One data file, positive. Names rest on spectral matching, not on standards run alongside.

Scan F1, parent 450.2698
217.159 ... 1000 [C15H21O+]
159.117 ... 600 [C12H15+]
199.148 ... 458 [C15H19+]
235.170 ... 426 [C15H23O2+]
189.164 ... 197 [C14H21+]
187.148 ... 160 [C14H19+]
205.159 ... 134 [C14H21O+]
88.113 ... 116
177.127 ... 77 [C12H17O+]
201.164 ... 73 [C15H21+]
161.132 ... 57 [C12H17+]
157.102 ... 55 [C12H13+]
85.029 ... 49 [C4H5O2+]
119.086 ... 44 [C9H11+]
ID: C21H40NO9+; most likely C21H36O9 as [M+NH4]+. No structure assigned. Class: Prenol lipids. RT 188 s.

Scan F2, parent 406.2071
227.128 ... 1000 [C12H19O4+]
209.117 ... 614 [C12H17O3+]
85.065 ... 354 [C5H9O+]
191.107 ... 349 [C12H15O2+]
167.107 ... 113 [C10H15O2+]
149.096 ... 73 [C10H13O+]
131.086 ... 69 [C10H11+]
163.112 ... 52 [C11H15O+]
85.029 ... 37 [C4H5O2+]
145.101 ... 35 [C11H13+]
111.044 ... 25 [C6H7O2+]
71.050 ... 22 [C4H7O+]
ID: C18H28O9, seen as [M+NH4]+. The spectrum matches 12:4+3O fatty acyl hexoside, O=C(O)CC1CCC(=O)C1CC=CCCOC1OC(CO)C(O)C(O)C1O (MSI level 2). Regioisomers cannot be ruled out by MS2. Belongs to Fatty Acyls. RT 230 s.

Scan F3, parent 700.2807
175.075 ... 1000 [C11H11O2+]
137.060 ... 443 [C8H9O2+]
235.097 ... 406 [C13H15O4+]
205.086 ... 343 [C12H13O3+]
187.076 ... 212 [C12H11O2+]
341.139 ... 141 [C20H21O5+]
323.128 ... 112 [C20H19O4+]
189.091 ... 77 [C12H13O2+]
291.102 ... 64 [C19H15O3+]
271.096 ... 62 [C16H15O4+]
217.086 ... 52 [C13H13O3+]
311.128 ... 49 [C19H19O4+]
85.029 ... 39 [C4H5O2+]
145.050 ... 30
ID: Neutral formula C32H42O16 ([M+NH4]+); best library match Pinoresinol diglucoside, SMILES C12COC(c3ccc(OC4OC(CO)C(O)C(O)C4O)c(OC)c3)C1COC2c1ccc(OC2OC(CO)C(O)C(O)C2O)c(OC)c1. Regioisomers cannot be ruled out by MS2. (Lignan glycosides). RT 232 s.

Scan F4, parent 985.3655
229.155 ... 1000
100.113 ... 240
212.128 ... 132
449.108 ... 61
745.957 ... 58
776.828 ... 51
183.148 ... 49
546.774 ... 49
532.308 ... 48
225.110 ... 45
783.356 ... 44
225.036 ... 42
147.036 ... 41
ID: Unknown. RT 221 s.

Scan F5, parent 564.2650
205.122 ... 1000 [C13H17O2+]
165.091 ... 969 [C10H13O2+]
223.133 ... 489 [C13H19O3+]
153.091 ... 59 [C9H13O2+]
367.176 ... 46 [C19H27O7+]
85.029 ... 29
177.091 ... 24
ID: C25H42NO13+; most likely C25H38O13 as [M+NH4]+. No structure assigned. RT 195 s.

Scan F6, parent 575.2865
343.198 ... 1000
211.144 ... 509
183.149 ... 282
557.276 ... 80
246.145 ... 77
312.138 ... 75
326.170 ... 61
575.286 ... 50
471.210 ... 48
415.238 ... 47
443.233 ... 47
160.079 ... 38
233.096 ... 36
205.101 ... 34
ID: Unassigned. RT 208 s.

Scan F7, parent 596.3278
201.164 ... 1000 [C15H21+]
219.174 ... 640 [C15H23O+]
161.133 ... 596 [C12H17+]
203.180 ... 290 [C15H23+]
191.180 ... 51 [C14H23+]
95.086 ... 28
147.117 ... 26
105.070 ... 26
145.050 ... 22
85.029 ... 21
119.086 ... 20
ID: C27H50NO13+; most likely C27H46O13 as [M+NH4]+. No structure assigned. Class: Prenol lipids. RT 226 s.

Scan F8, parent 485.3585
485.359 ... 1000 [C26H49N2O6+ (precursor)]
184.170 ... 265 [C11H22NO+]
102.092 ... 247 [C5H12NO+]
385.271 ... 93 [C20H37N2O5+]
302.198 ... 55
271.978 ... 22
82.885 ... 22
163.123 ... 20 [C10H15N2+]
167.938 ... 19
416.664 ... 17
290.791 ... 16
98.933 ... 16
252.178 ... 15
66.046 ... 15
ID: C26H49N2O6+; most likely C26H48N2O6 as [M+H]+. No structure assigned. Class: Piperidines. RT 142 s.
Chance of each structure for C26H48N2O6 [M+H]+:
CC1(C)CC(OC(=O)CCC(=O)OC2CC(C)(C)N(CCO)C(C)(C)C2)CC(C)(C)N1CCO 0.49
CCON1C(C)(C)CC(OC(=O)CCC(=O)OC2CC(C)(C)N(OCC)C(C)(C)C2)CC1(C)C 0.05
not listed 0.46

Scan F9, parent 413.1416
281.099 ... 1000 [C10H13N6O4+]
136.062 ... 612 [C5H6N5+]
162.041 ... 588 [C6H4N5O+]
120.066 ... 158 [C4H10NO3+]
268.104 ... 23 [C10H14N5O4+]
ID: Level 3: C15H20N6O8 | [M+H]+ | N6-Threonylcarbamoyladenosine or isomer | CC(O)C(NC(=O)Nc1ncnc2c1ncn2C1OC(CO)C(O)C1O)C(=O)O. Compound class: Nucleosides, nucleotides, and analogues > Purine nucleosides. RT 199 s.

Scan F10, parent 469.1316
469.132 ... 1000 [C19H26NaO12+ (precursor)]
425.142 ... 487 [C18H26NaO10+ loss of CO2]
221.078 ... 144 [C10H14NaO4+]
383.131 ... 106 [C16H24NaO9+ loss of C3H2O3]
203.068 ... 98 [C10H12NaO3+]
271.043 ... 65 [C9H12NaO8+]
220.071 ... 45
227.053 ... 45 [C8H12NaO6+]
407.132 ... 25 [C18H24NaO9+ loss of CH2O3]
451.121 ... 24 [C19H24NaO11+ loss of H2O]
ID: C19H26NaO12+; most likely C19H26O12 as [M+Na]+. No structure assigned. RT 222 s.

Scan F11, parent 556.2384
161.060 ... 1000 [C10H9O2+]
163.075 ... 728 [C10H11O2+]
131.049 ... 686 [C9H7O+]
137.060 ... 516 [C8H9O2+]
179.070 ... 417 [C10H11O3+]
151.075 ... 268 [C9H11O2+]
175.075 ... 260 [C11H11O2+]
205.087 ... 172 [C12H13O3+]
311.129 ... 159
328.114 ... 138
309.112 ... 117
147.045 ... 114 [C9H7O2+]
298.203 ... 113 [C16H28NO4+]
341.140 ... 113
ID: Composition C26H38NO12+; not identified further. RT 230 s.

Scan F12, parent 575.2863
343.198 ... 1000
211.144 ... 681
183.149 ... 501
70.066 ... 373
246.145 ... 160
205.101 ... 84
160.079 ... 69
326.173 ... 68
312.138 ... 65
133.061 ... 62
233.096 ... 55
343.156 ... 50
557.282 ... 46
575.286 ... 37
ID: Unassigned. RT 208 s.

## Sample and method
Study organism: Viridiplantae
Mass spectrometer: Orbitrap Fusion
Setting: botanical garden, adult live plants
Project: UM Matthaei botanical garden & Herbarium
